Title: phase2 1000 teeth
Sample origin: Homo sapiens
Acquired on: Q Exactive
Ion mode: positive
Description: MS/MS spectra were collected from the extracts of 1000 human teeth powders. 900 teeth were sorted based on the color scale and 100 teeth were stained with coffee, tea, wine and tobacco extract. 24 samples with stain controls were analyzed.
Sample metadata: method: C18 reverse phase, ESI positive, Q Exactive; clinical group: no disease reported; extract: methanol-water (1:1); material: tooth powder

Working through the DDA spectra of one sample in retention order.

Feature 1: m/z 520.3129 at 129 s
strong (25-100%): 520.3139 [C26H42N5O6+ (precursor)]	423.2601 [C21H35N4O5+]	136.0757 [C8H10NO+]	183.1491 [C10H19N2O+]	211.1441 [C11H19N2O2+]	126.0549 [C6H8NO2+]	98.0600 [C5H8NO+]	86.0965 [C5H12N+]	195.1127 [C10H15N2O2+]	405.2493 [C21H33N4O4+]	116.0706 [C5H10NO2+]	308.1965 [C16H26N3O3+] | weak (0-25%): 193.0971 [C10H13N2O2+]	326.2070 [C16H28N3O4+]
Call: Ion C26H42N5O6+, likely [M+H]+ of C26H41N5O6; structure open. Class: Polypeptides.
Candidates for C26H41N5O6 [M+H]+, with the chance of each: 0.08 CC(C)CC(NC(=O)C1CCCN1C(=O)C1CCCN1C(=O)C1CCCN1)C(=O)N1CCCC1C(=O)O (in silico) | 0.03 CCC(C)C(NC(=O)C1CCCN1C(=O)C1CCCN1C(=O)C1CCCN1)C(=O)N1CCCC1C(=O)O (in silico) | 0.89 something else

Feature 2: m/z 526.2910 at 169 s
strong (25-100%): 191.0701 [C11H11O3+]	526.2911 [C29H40N3O6+ (precursor)]	248.1279 [C14H18NO3+] | weak (0-25%): 336.2278 [C18H30N3O3+]	163.0755 [C10H11O2+]
Call: Ion C29H40N3O6+, likely [M+H]+ of C29H39N3O6; structure open.
Candidates for C29H39N3O6 [M+H]+, with the chance of each: 0.21 COc1ccc(C=CC(=O)NCCCCNCCCNC(=O)C=Cc2ccc(OC)c(OC)c2)cc1OC (in silico) | 0.79 something else

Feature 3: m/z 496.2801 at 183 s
strong (25-100%): 496.2805 [C28H38N3O5+ (precursor)]	191.0701 [C11H11O3+]	161.0596 [C10H9O2+]	248.1278 [C14H18NO3+]	218.1175 [C13H16NO2+] | weak (0-25%): 232.1336 [C14H18NO2+]	306.2161 [C17H28N3O2+]
Call: Ion C28H38N3O5+, likely [M+H]+ of C28H37N3O5; structure open.

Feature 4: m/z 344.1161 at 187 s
strong (25-100%): 281.0838 [C14H17O4S+]	211.0787 [C11H15O2S+]	253.0892 [C13H17O3S+]	327.0894 [C15H19O6S+] | weak (0-25%): 155.0161 [C7H7O2S+]	139.0210 [C7H7OS+]	263.0729 [C14H15O3S+]
Call: Best ion formula, uncertain: C15H22NO6S+.

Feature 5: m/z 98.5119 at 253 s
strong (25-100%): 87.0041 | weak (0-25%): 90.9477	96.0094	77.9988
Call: No confident match or formula.

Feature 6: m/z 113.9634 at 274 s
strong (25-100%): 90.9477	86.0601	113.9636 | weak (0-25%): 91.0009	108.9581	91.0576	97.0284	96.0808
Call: Unassigned.

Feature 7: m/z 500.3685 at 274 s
strong (25-100%): 115.0866 [C5H11N2O+]	500.3694 [C26H50N3O6+ (precursor)]	181.0971 [C9H13N2O2+]	116.0706 [C5H10NO2+] | weak (0-25%): 130.0499 [C5H8NO3+]	226.1186 [C10H16N3O3+]	133.0971 [C5H13N2O2+]	244.1294 [C10H18N3O4+]	482.3578 [C26H48N3O5+]	199.1077 [C9H15N2O3+]	84.0447 [C4H6NO+]	153.1022 [C8H13N2O+]
Call: Ion C26H50N3O6+, likely [M+H]+ of C26H49N3O6; structure open. Class: Carboxylic acids and derivatives.
Candidates for C26H49N3O6 [M+H]+, with the chance of each: 0.17 CCCCCCCCCCCCCCCC(=O)NC(CCC(=O)NC(CCCN)C(=O)O)C(=O)O (in silico) | 0.04 CCCCCCCCCCCCCCCC(=O)NCCCC(NC(=O)CCC(N)C(=O)O)C(=O)O (in silico) | 0.03 CCCCCCCCCCCCCCCC(=O)NC(CCC(=O)NCCCC(N)C(=O)O)C(=O)O (in silico) | 0.76 something else

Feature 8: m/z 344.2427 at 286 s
strong (25-100%): 148.0603 [C5H10NO4+]	130.0498 [C5H8NO3+]	84.0444 [C4H6NO+]	102.0549 [C4H8NO2+] | weak (0-25%): 95.0854 [C7H11+]	197.1898 [C13H25O+]
Call: Ion C18H34NO5+, likely [M+H]+ of C18H33NO5; structure open. Class: Carboxylic acids and derivatives.

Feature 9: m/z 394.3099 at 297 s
strong (25-100%): 394.3103 [C27H40NO+ (precursor)]	100.1120 [C6H14N+] | weak (0-25%): 91.0542 [C7H7+]	302.2473 [C20H32NO+]	86.0965 [C5H12N+]
Call: Ion C27H40NO+, likely [M]+ of C27H40NO; structure open.

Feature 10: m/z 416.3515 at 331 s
strong (25-100%): 416.3523 [C27H46NO2+ (precursor)]	149.0597 [C9H9O2+] | weak (0-25%): 151.0753 [C9H11O2+]	163.0754 [C10H11O2+]	137.0597 [C8H9O2+]	131.0492 [C9H7O+]	177.0909 [C11H13O2+]	175.0753 [C11H11O2+]	161.0595 [C10H9O2+]	159.0802 [C11H11O+]	399.3245 [C27H43O2+]	145.0646 [C10H9O+]	123.0441 [C7H7O2+]	83.0857 [C6H11+]
Call: The ion is C27H46NO2+.

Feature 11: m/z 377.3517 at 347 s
strong (25-100%): 359.3421 [C24H43N2+]	377.3528 [C24H45N2O+ (precursor)]	149.1074 [C9H13N2+]
Call: Ion C24H45N2O+, likely [M+H]+ of C24H44N2O; structure open.

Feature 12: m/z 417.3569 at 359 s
strong (25-100%): 363.3258 [C24H43O2+]	171.1016 [C9H15O3+]	157.0861 [C8H13O3+]	381.3378 [C24H45O3+]	335.3302 [C23H43O+]	153.0911 [C9H13O2+]	125.0957 [C8H13O+]	121.1011 [C9H13+]	97.0647 [C6H9O+]	123.1170 [C9H15+]	107.0856 [C8H11+]	97.1014 [C7H13+]	111.0805 [C7H11O+]	83.0857 [C6H11+]
Call: Ion C24H49O5+, likely [M+H]+ of C24H48O5; structure open.

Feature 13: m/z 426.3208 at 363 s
strong (25-100%): 148.0604 [C5H10NO4+]	130.0499 [C5H8NO3+]	84.0445 [C4H6NO+]	102.0549 [C4H8NO2+] | weak (0-25%): 95.0855 [C7H11+]	81.0701 [C6H9+]	426.3200 [C24H44NO5+ (precursor)]
Call: Ion C24H44NO5+, likely [M+H]+ of C24H43NO5; structure open. Class: Carboxylic acids and derivatives.

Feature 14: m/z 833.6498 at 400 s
strong (25-100%): 650.5854	774.5779 [C44H82NNaO6P+]	86.0965 [C5H12N+]	146.9818 [C2H5NaO4P+]	833.6602 [C47H91N2NaO6P+ (precursor)] | weak (0-25%): 610.5921
Call: Ion C47H91N2NaO6P+, likely [M+Na]+ of C47H91N2O6P; structure open. Class: Sphingolipids.

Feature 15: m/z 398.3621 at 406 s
strong (25-100%): 170.1175 [C9H16NO2+]	111.0804 [C7H11O+]	289.2884 [C21H37+]	380.3526 [C24H46NO2+]	363.3255 [C24H43O2+]	95.0855 [C7H11+]	125.0960 [C8H13O+]	153.0909 [C9H13O2+]	109.1011 [C8H13+]	335.3303 [C23H43O+]	121.1011 [C9H13+]	307.2988 [C21H39O+] | weak (0-25%): 99.0804 [C6H11O+]	128.1069 [C7H14NO+]
Call: Ion C24H48NO3+, likely [M+H]+ of C24H47NO3; structure open.

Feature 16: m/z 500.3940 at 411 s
strong (25-100%): 90.0550 [C3H8NO2+]	214.1073 [C10H16NO4+]	482.3848 [C28H52NO5+]	95.0855 [C7H11+]	109.1015 [C8H13+]	464.3735 [C28H50NO4+]	272.1492 [C13H22NO5+]	365.3418 [C24H45O2+]	254.1382 [C13H20NO4+] | weak (0-25%): 123.1172 [C9H15+]	81.0700 [C6H9+]	235.2422 [C17H31+]	83.0856 [C6H11+]	125.0596 [C7H9O2+]
Call: Ion C28H54NO6+, likely [M+H]+ of C28H53NO6; structure open.

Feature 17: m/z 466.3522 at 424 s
strong (25-100%): 448.3420 [C27H46NO4+]	170.0811 [C8H12NO3+]	114.0550 [C5H8NO2+]	206.1175 [C12H16NO2+]	261.2574 [C19H33+]	158.0448 [C6H8NO4+]	266.1384 [C14H20NO4+]	412.3210 [C27H42NO2+]	95.0855 [C7H11+] | weak (0-25%): 109.1012 [C8H13+]	121.1011 [C9H13+]	224.1281 [C12H18NO3+]	123.1167 [C9H15+]	85.1013 [C6H13+]
Call: Ion C27H48NO5+, likely [M+H]+ of C27H47NO5; structure open.

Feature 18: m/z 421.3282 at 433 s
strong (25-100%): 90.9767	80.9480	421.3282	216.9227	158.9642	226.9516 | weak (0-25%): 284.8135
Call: Not annotated.

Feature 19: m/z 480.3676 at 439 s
strong (25-100%): 462.3575 [C28H48NO4+]	426.3365 [C28H44NO2+]	114.0549 [C5H8NO2+]	95.0855 [C7H11+]	158.0448 [C6H8NO4+]	170.0811 [C8H12NO3+]	172.0604 [C7H10NO4+]	109.1012 [C8H13+]	275.2729 [C20H35+]	128.0705 [C6H10NO2+]	121.1012 [C9H13+]	444.3470 [C28H46NO3+]	266.1385 [C14H20NO4+]	206.1176 [C12H16NO2+]
Call: Ion C28H50NO5+, likely [M+H]+ of C28H49NO5; structure open.

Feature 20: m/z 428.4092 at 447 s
strong (25-100%): 169.1223 [C10H17O2+]	379.3571 [C25H47O2+]	109.1012 [C8H13+]	307.2989	337.3462 [C23H45O+]	289.2885	127.1117 [C8H15O+]	95.0855 [C7H11+]	99.0804 [C6H11O+]	111.0804 [C7H11O+] | weak (0-25%): 123.1168 [C9H15+]	97.1012 [C7H13+]	85.1013 [C6H13+]	83.0857 [C6H11+]
Call: Ion C26H54NO3+, likely [M+NH4]+ of C26H50O3; structure open.

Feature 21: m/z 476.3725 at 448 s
strong (25-100%): 476.3731 [C29H50NO4+ (precursor)]	170.0811 [C8H12NO3+]	114.0549 [C5H8NO2+]	206.1175 [C12H16NO2+]	289.2885 [C21H37+]	158.0448 [C6H8NO4+]	347.1771	95.0855 [C7H11+]	109.1012 [C8H13+]	440.3523 [C29H46NO2+]	266.1383 [C14H20NO4+]	121.1011 [C9H13+] | weak (0-25%): 291.1141	85.1012 [C6H13+]
Call: The ion is C29H50NO4+.

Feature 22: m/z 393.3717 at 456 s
strong (25-100%): 95.0855 [C7H11+]	109.1012 [C8H13+]	123.1168 [C9H15+]	351.3619 [C24H47O+]	99.0804 [C6H11O+]	97.1012 [C7H13+]	81.0700 [C6H9+]	83.0855 [C6H11+]	121.1010 [C9H13+]	107.0855 [C8H11+]	289.2881 [C21H37+]	111.0805 [C7H11O+]	127.1116 [C8H15O+]	85.1013 [C6H13+]
Call: The ion is C26H49O2+.

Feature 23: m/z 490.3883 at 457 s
strong (25-100%): 490.3887 [C30H52NO4+ (precursor)]	184.0968 [C9H14NO3+]	128.0705 [C6H10NO2+]	172.0603 [C7H10NO4+]	289.2886 [C21H37+]	220.1331 [C13H18NO2+]	95.0855 [C7H11+]	454.3675 [C30H48NO2+]	109.1011 [C8H13+] | weak (0-25%): 280.1537 [C15H22NO4+]	121.1011 [C9H13+]	472.3785 [C30H50NO3+]	114.0549 [C5H8NO2+]	81.0700 [C6H9+]
Call: The ion is C30H52NO4+.

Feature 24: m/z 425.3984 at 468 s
strong (25-100%): 109.1011 [C8H13+]	95.0854 [C7H11+]	169.1224 [C10H17O2+]	127.1117 [C8H15O+]	365.3768 [C25H49O+]	85.1011 [C6H13+]	123.1168 [C9H15+]	317.3195	99.0802 [C6H11O+]	97.1011 [C7H13+]	81.0700 [C6H9+]	335.3295 [C23H43O+]	107.0854 [C8H11+]	121.1010 [C9H13+]
Call: Ion C27H53O3+, likely [M+H]+ of C27H52O3; structure open.

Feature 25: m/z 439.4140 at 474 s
strong (25-100%): 109.1013 [C8H13+]	127.1117 [C8H15O+]	169.1227 [C10H17O2+]	331.3361	379.3938 [C26H51O+]	349.3469 [C24H45O+]	95.0856 [C7H11+]	111.0806 [C7H11O+]	83.0857 [C6H11+]	99.0806 [C6H11O+]	123.1166 [C9H15+]	97.1010 [C7H13+]	81.0702 [C6H9+]	85.1013 [C6H13+]
Call: The ion is C28H55O3+.

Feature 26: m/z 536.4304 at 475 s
strong (25-100%): 518.4203 [C32H56NO4+]	184.0968 [C9H14NO3+]	128.0704 [C6H10NO2+]	172.0605 [C7H10NO4+]	220.1336 [C13H18NO2+]	317.3197 [C23H41+]	482.3982 [C32H52NO2+]	95.0855 [C7H11+]	280.1541 [C15H22NO4+] | weak (0-25%): 109.1011 [C8H13+]	500.4069	107.0856 [C8H11+]	81.0701 [C6H9+]	123.1168 [C9H15+]
Call: Ion C32H58NO5+, likely [M+H]+ of C32H57NO5; structure open.
